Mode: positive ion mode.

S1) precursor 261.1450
69.0703 = 82 = C5H9+
70.0291 = 22 = C3H4NO+
85.0396 = 20 = C3H5N2O+
86.0966 = 999 = C5H12N+
88.0394 = 307 = C3H6NO2+
97.0648 = 11
98.0237 = 28 = C4H4NO2+
110.0237 = 67 = C5H4NO2+
113.1073 = 36 = C6H13N2+
115.0504 = 14 = C4H7N2O2+
120.0808 = 62 = C8H10N+
124.0394 = 19 = C6H6NO2+
138.0913 = 27
141.1023 = 247 = C7H13N2O+
146.1176 = 690 = C7H16NO2+
155.1180 = 30 = C8H15N2O+
156.1020 = 64 = C8H14NO2+
166.0864 = 248 = C9H12NO2+ (loss of C2H9NO3)
169.0976 = 23 = C8H13N2O2+ (loss of C3H8O3)
183.1128 = 128 = C9H15N2O2+ (loss of C2H6O3)
184.0969 = 50 = C9H14NO3+ (loss of C2H7NO2)
201.1234 = 762 = C9H17N2O3+ (loss of C2H4O2)
226.1076 = 131 = C11H16NO4+ (loss of H2O + NH3)
229.1190 = 30 = C10H17N2O4+ (loss of CH4O)
243.1345 = 35 = C11H19N2O4+ (loss of H2O)
261.1464 = 47 = precursor
Best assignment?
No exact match. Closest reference: aspartylleucine, CC(C)CC(NC(=O)C(N)CC(=O)O)C(=O)O ([M+H]+ 247.1288), shifted by +14.0157 (+CH2). Likely C11H20N2O5, observed as [M+H]+. Likely change: one more CH2 (methylated form or homolog). Treat the relationship as a lead only. Retention time: 120 s.

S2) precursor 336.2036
60.0561 = 19
61.9477 = 23
70.0656 = 133 = C4H8N+
72.0811 = 27 = C4H10N+
84.0809 = 50 = C5H10N+
88.9921 = 22
112.0870 = 39 = C5H10N3+
115.0865 = 45 = C5H11N2O+
120.0809 = 959 = C8H10N+
127.0861 = 23 = C6H11N2O+
130.0863 = 249 = C6H12NO2+
136.0755 = 34
138.0528 = 20
147.1127 = 37
155.0812 = 25
172.1082 = 446 = C7H14N3O2+
174.0556 = 34
189.1341 = 69 = C7H17N4O2+
190.0976 = 313 = C10H12N3O+
219.8400 = 24
245.1483 = 30
262.1433 = 47
287.1500 = 36 = C15H19N4O2+ (loss of CH7NO)
319.1756 = 97
336.2024 = 999 = precursor
What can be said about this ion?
Level 3: related to the [M+H]+ ion of 2-(2-amino-3-phenylpropanamido)-5-carbamimidamidopentanoic acid, N=C(N)NCCCC(NC(=O)C(N)Cc1ccccc1)C(=O)O, with +CH2 (+14.0157 Da). That gives C16H25N5O3 ([M+H]+). Reads as one more CH2 (methylated form or homolog). Treat the relationship as a lead only. Retention time: 83 s.

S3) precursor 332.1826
58.0658 = 22
69.0704 = 29
70.0656 = 32
72.0811 = 73 = C4H10N+
74.0604 = 84 = C3H8NO+
75.0557 = 88 = C2H7N2O+
84.0445 = 96 = C4H6NO+
86.0966 = 999 = C5H12N+
88.0395 = 60 = C3H6NO2+
101.0710 = 138 = C4H9N2O+
102.0550 = 79 = C4H8NO2+
104.0706 = 192 = C4H10NO2+
118.0859 = 31
120.0808 = 49 = C8H10N+
141.1023 = 81 = C7H13N2O+
142.1231 = 53 = C8H16NO+
143.1181 = 528 = C7H15N2O+
144.0658 = 238 = C6H10NO3+
156.1019 = 142 = C8H14NO2+
162.0763 = 340 = C6H12NO4+
167.0813 = 31
171.1123 = 57 = C8H15N2O2+
183.1133 = 137 = C9H15N2O2+
184.0974 = 34
185.1648 = 29
187.1442 = 787 = C9H19N2O2+
201.1234 = 943 = C9H17N2O3+
215.1391 = 99 = C10H19N2O3+
219.0969 = 49 = C8H15N2O5+
229.1183 = 217 = C10H17N2O4+
310.8435 = 26
314.1958 = 35
328.9834 = 33
Annotation?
Likely formula C14H25N3O6 ([M+H]+, ion C14H26N3O6+). (p = 0.94). Retention time: 109 s.

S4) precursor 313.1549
70.0655 = 8
84.0810 = 9
86.0965 = 13
93.0701 = 7
95.0855 = 8
100.0393 = 12
108.0809 = 90 = C7H10N+
109.0648 = 11
118.0654 = 10
119.0856 = 17
122.0965 = 12
125.0596 = 9
130.0653 = 54 = C9H8N+
132.0805 = 26 = C9H10N+
135.0803 = 9
136.0759 = 13
138.0552 = 11
142.0651 = 9
146.0601 = 60 = C9H8NO+
148.0393 = 142 = C8H6NO2+
148.0757 = 8
150.0914 = 24 = C9H12NO+
154.0865 = 130 = C8H12NO2+
158.0605 = 35 = C10H8NO+
160.0758 = 465 = C10H10NO+
176.0709 = 138 = C10H10NO2+
187.0865 = 18
194.0605 = 12
226.0875 = 10
251.1203 = 9
263.1389 = 45 = C14H19N2O3+ (loss of C4H2)
267.1205 = 8
267.1495 = 153 = C17H19N2O+ (loss of CH2O2)
295.1389 = 83
295.1683 = 37
313.1554 = 999 = precursor
What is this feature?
Ion formula C18H21N2O3+; adduct and structure open. (p = 0.99). Retention time: 92 s.

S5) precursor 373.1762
70.0655 = 74 = C4H8N+
72.0811 = 55 = C4H10N+
84.0810 = 456 = C5H10N+
86.0966 = 999 = C5H12N+
87.0555 = 61 = C3H7N2O+
101.1074 = 38
102.0550 = 179 = C4H8NO2+
109.0287 = 26
112.0870 = 29
116.0706 = 28
129.1023 = 715 = C6H13N2O+
130.0497 = 36
147.0765 = 702 = C5H11N2O3+
152.1069 = 20
160.0758 = 95 = C10H10NO+
161.0924 = 27
183.1257 = 42
196.0972 = 39
197.1653 = 78
199.1805 = 316
208.0974 = 28
210.1129 = 22
224.1764 = 24
227.1757 = 74
235.0865 = 53
242.1868 = 69
243.1346 = 19
245.1874 = 32
260.1612 = 61
277.1344 = 18
279.0759 = 19
295.1437 = 92 = C18H19N2O2+ (loss of C2H6O3)
313.1545 = 99 = C18H21N2O3+ (loss of C2H4O2)
355.1291 = 36
355.1667 = 111
373.1773 = 765 = precursor
What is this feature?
Formula only (level 4): C20H24N2O5, [M+H]+. Retention time: 121 s.

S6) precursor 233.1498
60.0449 = 394 = C2H6NO+
70.0292 = 33
86.0966 = 805 = C5H12N+
87.0554 = 43 = C3H7N2O+
91.0543 = 14
126.0913 = 11
128.1070 = 36
146.1176 = 999 = C7H16NO2+ (loss of C3H5NO2)
155.1178 = 27 = C8H15N2O+ (loss of C2H6O3)
173.0980 = 19
173.1286 = 433 = C8H17N2O2+ (loss of C2H4O2)
175.1122 = 11
187.1118 = 17
191.1432 = 10
201.1233 = 29 = C9H17N2O3+ (loss of CH4O)
215.1403 = 39
233.1503 = 120 = precursor
Annotation?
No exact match. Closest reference: Serylleucine, CC(C)CC(NC(=O)C(N)CO)C(=O)O ([M+H]+ 219.1339), shifted by +14.0157 (+CH2). So [M+H]+ of C10H20N2O4. Suggests one more CH2 (methylated form or homolog). The scaffold is a hypothesis. Retention time: 102 s.

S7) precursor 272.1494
70.0654 = 27
72.0447 = 25
79.0542 = 12
84.0446 = 26
86.0966 = 57 = C5H12N+
93.0700 = 16
95.0856 = 18
105.0699 = 20
107.0855 = 29
110.0715 = 25
116.0705 = 14
122.0962 = 14
123.0803 = 15
133.0647 = 24
135.0807 = 16
138.0546 = 17
138.1275 = 14
148.1122 = 18
150.0915 = 20
152.1070 = 35
158.0816 = 16
165.0913 = 15
166.1227 = 19
176.1080 = 40 = C11H14NO+ (loss of C2H8O4)
194.1176 = 236 = C11H16NO2+ (loss of C2H6O3)
204.1020 = 17
208.1335 = 12
210.1487 = 14
212.1280 = 182 = C11H18NO3+ (loss of C2H4O2)
222.1133 = 43 = C12H16NO3+ (loss of CH6O2)
226.1437 = 27
228.1602 = 20
236.1287 = 33
240.1231 = 35
254.1389 = 999 = C13H20NO4+ (loss of H2O)
272.1494 = 991 = precursor
What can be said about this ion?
Likely formula C13H21NO5 ([M+H]+, ion C13H22NO5+). (p = 0.88). Retention time: 116 s.

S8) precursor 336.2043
55.0547 = 23
70.0655 = 108 = C4H8N+
72.0811 = 449 = C4H10N+
86.0964 = 15
94.0652 = 29
98.0602 = 13
112.0866 = 31
115.0865 = 28
117.1025 = 20
120.0449 = 15
120.0809 = 999 = C8H10N+
130.0863 = 172 = C6H12NO2+
136.0757 = 47 = C8H10NO+
146.0599 = 43 = C9H8NO+
147.1128 = 18
150.0553 = 15
164.0705 = 18
172.1081 = 269 = C7H14N3O2+
174.0552 = 90 = C10H8NO2+
189.1346 = 33
190.0976 = 219 = C10H12N3O+
192.0655 = 87 = C10H10NO3+
202.0496 = 75
209.0915 = 43 = C10H13N2O3+
219.1496 = 194 = C13H19N2O+
220.0608 = 70
237.0872 = 126
237.1241 = 25
247.1439 = 45 = C14H19N2O2+ (loss of C2H7N3O)
249.1233 = 14
277.1551 = 16
287.1500 = 22
294.1805 = 13
304.1756 = 16
319.1748 = 60
336.2029 = 573 = precursor
Annotation?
Likely formula C16H25N5O3 ([M+H]+, ion C16H26N5O3+). Likely class: Carboxylic acids and derivatives. (p = 0.93). Retention time: 106 s.
Possible structures for C16H25N5O3 [M+H]+ (probability): COC(=O)C(CCCNC(=N)N)NC(=O)C(N)Cc1ccccc1 (in silico), p=12%; N=C(N)NCCCCC(NC(=O)C(N)Cc1ccccc1)C(=O)O (in silico), p=6%; none of these, p=82%

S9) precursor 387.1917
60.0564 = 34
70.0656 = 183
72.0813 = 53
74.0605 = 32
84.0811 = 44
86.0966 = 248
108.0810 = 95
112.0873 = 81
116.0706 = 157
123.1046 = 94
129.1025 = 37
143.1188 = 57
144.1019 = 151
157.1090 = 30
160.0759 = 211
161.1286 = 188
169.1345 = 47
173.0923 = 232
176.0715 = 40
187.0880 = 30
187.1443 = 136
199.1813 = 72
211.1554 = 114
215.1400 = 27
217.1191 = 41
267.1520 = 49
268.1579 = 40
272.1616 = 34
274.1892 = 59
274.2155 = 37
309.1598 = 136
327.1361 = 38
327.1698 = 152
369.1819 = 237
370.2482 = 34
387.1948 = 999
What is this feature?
Unknown. Retention time: 106 s.

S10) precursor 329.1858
70.0655 = 19
72.0812 = 28
86.0965 = 42 = C5H12N+
87.0999 = 19
116.0706 = 52 = C5H10NO2+
117.0742 = 17
120.0808 = 385 = C8H10N+
122.0964 = 11
136.0759 = 24
146.0597 = 12
160.0759 = 43 = C10H10NO+
164.1072 = 11
165.0547 = 15
182.0810 = 25
185.1652 = 13
186.1682 = 30
214.1633 = 10
226.1225 = 15
236.1071 = 11
241.0971 = 12
243.0605 = 21
268.1333 = 31
293.1632 = 18
311.1755 = 999 = C19H23N2O2+ (loss of H2O)
329.1884 = 420 = precursor
Best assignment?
Likely formula C19H24N2O3 ([M+H]+, ion C19H25N2O3+). (p = 0.94). Retention time: 121 s.
Possible structures for C19H24N2O3 [M+H]+ (probability): CC1C(CO)C2CC3c4[nH]c5ccc(O)cc5c4CC(C2CO)N31, p=10%; CCC12CCCN3CCC(=O)c4ccccc4N(C(=O)C31)C(O)C2, p=6%; CC=C1CN2CCC3(O)c4ccccc4N4C(CO)C1CC2C43O (in silico), p=3%; none of these, p=81%

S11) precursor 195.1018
55.0184 = 87 = C3H3O+
69.0340 = 93 = C4H5O+
79.0545 = 195 = C6H7+
81.0337 = 140 = C5H5O+
81.0701 = 254 = C6H9+
87.0078 = 256
91.0543 = 209 = C7H7+
93.0700 = 756 = C7H9+
95.0492 = 177 = C6H7O+
97.0648 = 86 = C6H9O+ (loss of C5H6O2)
105.0701 = 227 = C8H9+ (loss of C3H6O3)
107.0493 = 122 = C7H7O+ (loss of C4H8O2)
107.0856 = 624 = C8H11+ (loss of C3H4O3)
109.0649 = 148 = C7H9O+ (loss of C4H6O2)
111.0806 = 177
119.0855 = 143 = C9H11+ (loss of C2H4O3)
121.0649 = 511 = C8H9O+ (loss of C3H6O2)
121.1013 = 295
123.0806 = 95 = C8H11O+ (loss of C3H4O2)
131.0855 = 222
133.0651 = 126 = C9H9O+ (loss of C2H6O2)
135.0442 = 101 = C8H7O2+ (loss of C3H8O)
135.0806 = 697 = C9H11O+ (loss of C2H4O2)
136.0475 = 95
137.0963 = 109
139.0754 = 185 = C8H11O2+ (loss of C3H4O)
149.0600 = 177
149.0963 = 999 = C10H13O+ (loss of CH2O2)
151.0755 = 92
153.0546 = 80 = C8H9O3+ (loss of C3H6)
153.0912 = 108
159.0810 = 82 = C11H11O+ (loss of 2 H2O)
163.0755 = 87
167.0700 = 84
177.0912 = 352 = C11H13O2+ (loss of H2O)
195.1015 = 844 = precursor
What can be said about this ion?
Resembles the [M+H]+ spectrum of Dihydroactinidiolide (CC1(C)CCCC2(C)OC(=O)C=C12, m/z 181.1223); the precursor differs by +O -H2. Ion C11H15O3+, neutral C11H14O3. The link is tentative. Retention time: 97 s.

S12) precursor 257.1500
56.0500 = 15
70.0654 = 11
83.0606 = 178 = C4H7N2+
84.0446 = 543 = C4H6NO+
84.0639 = 87
86.0966 = 999 = C5H12N+
113.0709 = 16
123.0804 = 10
129.0659 = 72 = C5H9N2O2+
137.0963 = 12
141.0660 = 74 = C6H9N2O2+
146.1177 = 520 = C7H16NO2+
152.1069 = 19
196.1447 = 12
197.1288 = 579 = C10H17N2O2+ (loss of C2H4O2)
197.1658 = 25
225.1235 = 43 = C11H17N2O3+ (loss of CH4O)
229.1855 = 19
239.0871 = 10
Which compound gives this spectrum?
Likely formula C12H20N2O4 ([M+H]+, ion C12H21N2O4+). Likely class: Carboxylic acids and derivatives. (p = 0.71). Retention time: 121 s.
Possible structures for C12H20N2O4 [M+H]+ (probability): Pyroglutamylleucine methyl ester, COC(=O)C(CC(C)C)NC(=O)C1CCC(=O)N1, p=18%; none of these, p=82%

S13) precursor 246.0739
57.0704 = 18
60.0813 = 102 = C3H10N+
69.0702 = 11
85.0286 = 999 = C4H5O2+
85.0649 = 33
86.0966 = 204
87.0998 = 130
144.1019 = 25
187.0966 = 165
246.0743 = 49 = precursor
Best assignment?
Likely formula C11H13NO4 ([M+Na]+, ion C11H13NNaO4+). Likely class: Carboxylic acids and derivatives. Another ion of the same compound would help confirm this. (p = 0.92). Retention time: 93 s.

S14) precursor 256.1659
56.0500 = 19
70.0655 = 35
83.0606 = 999 = C4H7N2+
86.0966 = 40 = C5H12N+
112.0870 = 28
146.1177 = 29
157.1086 = 42
169.1337 = 26
196.1455 = 303 = C10H18N3O+ (loss of C2H4O2)
211.1561 = 23
228.1823 = 73
256.1661 = 610 = precursor
Best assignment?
Best ion formula, uncertain: C12H22N3O3+. Another ion of the same compound would help confirm this. (p = 0.77). Retention time: 120 s.

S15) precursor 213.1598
55.0547 = 11
69.0703 = 34
70.0655 = 286 = C4H8N+
72.0811 = 312 = C4H10N+
79.0545 = 10
86.0966 = 999 = C5H12N+
91.0543 = 13
93.0702 = 25
95.0854 = 11
99.0443 = 16
105.0701 = 21
107.0857 = 100 = C8H11+
111.0803 = 23
116.0707 = 75 = C5H10NO2+ (loss of C6H11N)
119.0856 = 66 = C9H11+ (loss of C2H10N2O2)
121.1012 = 47
123.0804 = 18
131.0855 = 32
133.1013 = 16
135.0804 = 33
147.0804 = 21
149.0963 = 108 = C10H13O+ (loss of CH8N2O)
153.0549 = 11
153.0910 = 28
165.0916 = 32
167.1068 = 32
177.0911 = 93
185.1650 = 92 = C10H21N2O+ (loss of CO)
195.1018 = 70
What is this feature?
Ion formula C11H21N2O2+; adduct and structure open. (p = 1.00). Retention time: 108 s.

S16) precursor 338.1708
54.0482 = 19
56.0500 = 39
72.0812 = 40 = C4H10N+
74.0604 = 292 = C3H8NO+
84.0446 = 53 = C4H6NO+
86.0969 = 23
90.0552 = 35
96.9424 = 22
100.0757 = 45 = C5H10NO+
101.0711 = 49 = C4H9N2O+
116.0706 = 64 = C5H10NO2+
120.0809 = 999 = C8H10N+
121.0842 = 25
134.0813 = 76 = C5H12NO3+
136.0757 = 273 = C8H10NO+
138.0536 = 27
140.0677 = 23
145.0973 = 280 = C6H13N2O2+
159.0921 = 37
166.0867 = 94 = C9H12NO2+
173.0920 = 333 = C7H13N2O3+
175.1082 = 22
176.1071 = 455 = C11H14NO+
182.0814 = 20
186.0908 = 42 = C12H12NO+
191.1026 = 201 = C7H15N2O4+
201.0867 = 28
221.0935 = 28
221.1286 = 342 = C12H17N2O2+
241.1159 = 59
249.1229 = 165 = C13H17N2O3+ (loss of C3H7NO2)
320.1649 = 114
338.1716 = 214 = precursor
Annotation?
Likely formula C16H23N3O5 ([M+H]+, ion C16H24N3O5+). Likely class: Polypeptides. (p = 1.00). Retention time: 97 s.
Possible structures for C16H23N3O5 [M+H]+ (probability): Phe-Thr-Ala, CC(NC(=O)C(NC(=O)C(N)Cc1ccccc1)C(C)O)C(=O)O, p=15%; Thr-Phe-Ala, CC(NC(=O)C(Cc1ccccc1)NC(=O)C(N)C(C)O)C(=O)O, p=6%; none of these, p=79%

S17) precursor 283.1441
107.0731 = 14
108.0808 = 238 = C7H10N+
110.0714 = 23
120.0808 = 7
130.0652 = 98 = C9H8N+
132.0809 = 22 = C9H10N+
135.1042 = 18
146.0601 = 160 = C9H8NO+
148.0393 = 371 = C8H6NO2+
148.0756 = 18 = C9H10NO+
158.0601 = 59 = C10H8NO+
160.0761 = 11
170.0924 = 18
176.0707 = 448 = C10H10NO2+
187.0868 = 7
221.1150 = 26
239.1549 = 9
265.1049 = 11
283.1442 = 999 = precursor
What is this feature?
Likely formula C17H18N2O2 ([M+H]+, ion C17H19N2O2+). (p = 0.79). Retention time: 84 s.

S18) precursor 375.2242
72.0812 = 153 = C4H10N+
74.0604 = 56 = C3H8NO+
83.0607 = 48 = C4H7N2+
84.0447 = 106 = C4H6NO+
84.0810 = 261 = C5H10N+
86.0966 = 999 = C5H12N+
88.0393 = 41 = C3H6NO2+
101.0712 = 56 = C4H9N2O+
102.0552 = 39
116.0706 = 90 = C5H10NO2+
128.0708 = 58 = C6H10NO2+
129.0656 = 106 = C5H9N2O2+
129.1023 = 207 = C6H13N2O+
130.0863 = 64 = C6H12NO2+
131.1181 = 110 = C6H15N2O+
134.0812 = 244 = C5H12NO3+
144.0657 = 188 = C6H10NO3+
148.0606 = 50 = C5H10NO4+
155.1180 = 85 = C8H15N2O+
161.0923 = 249 = C6H13N2O3+
173.1288 = 121 = C8H17N2O2+
175.1082 = 44 = C7H15N2O3+
183.1127 = 85 = C9H15N2O2+
187.1450 = 100 = C9H19N2O2+
196.1447 = 197 = C10H18N3O+
197.1284 = 149 = C10H17N2O2+
200.1396 = 325 = C9H18N3O2+
200.1842 = 40
208.0974 = 40
214.1551 = 188 = C10H20N3O2+
224.1392 = 67 = C11H18N3O2+
227.1031 = 46 = C10H15N2O4+
228.1344 = 63 = C10H18N3O3+
242.1498 = 85 = C11H20N3O3+
340.1882 = 39
357.2135 = 58 = C16H29N4O5+ (loss of H2O)
Which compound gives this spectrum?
Likely formula C16H30N4O6 ([M+H]+, ion C16H31N4O6+). (p = 0.99). Retention time: 79 s.

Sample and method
Source given for the study: environmental samples
Mass spectrometer: Q Exactive
Study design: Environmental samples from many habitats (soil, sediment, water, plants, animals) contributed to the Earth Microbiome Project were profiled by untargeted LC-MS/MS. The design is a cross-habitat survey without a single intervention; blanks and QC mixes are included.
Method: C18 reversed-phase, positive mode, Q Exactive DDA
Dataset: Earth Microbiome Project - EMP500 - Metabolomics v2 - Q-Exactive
